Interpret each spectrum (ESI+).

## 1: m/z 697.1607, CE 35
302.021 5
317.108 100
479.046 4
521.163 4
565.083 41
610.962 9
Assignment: The ion is best explained as C30H33O19+. Retention time: 2737 s.
Peak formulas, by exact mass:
565.083 C24H21O16+
479.046 C20H15O14+
317.108 C10H21O11+

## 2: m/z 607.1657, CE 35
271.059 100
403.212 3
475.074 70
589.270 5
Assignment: Formula only (level 4): C28H30O15, [M+H]+. Retention time: 3153 s.
Peak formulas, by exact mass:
475.074 C18H19O15+
271.059 C15H11O5+

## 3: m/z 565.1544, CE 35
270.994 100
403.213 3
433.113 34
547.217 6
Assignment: C26H29O14+ fits the precursor and fragments; [M+H]+ of C26H28O14. Structure not assigned. Retention time: 4141 s.
Peak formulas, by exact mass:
433.113 C21H21O10+
270.994 C6H7O12+

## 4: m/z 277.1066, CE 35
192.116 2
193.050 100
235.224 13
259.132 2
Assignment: The ion is C15H17O5+. Class: Coumarins and derivatives. Retention time: 4503 s.
Peak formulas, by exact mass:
193.050 C10H9O4+ (loss of C5H8O)

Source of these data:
Listed for the study as a whole: Petroselinum crispum, blank sample
Acquired on: LTQ-FT (Thermo Fisher Scientific)
Run details: organism: Petroselinum crispum; cultivar: Paramount; tissue: shoot
Title: LC-MS analysis of parsley
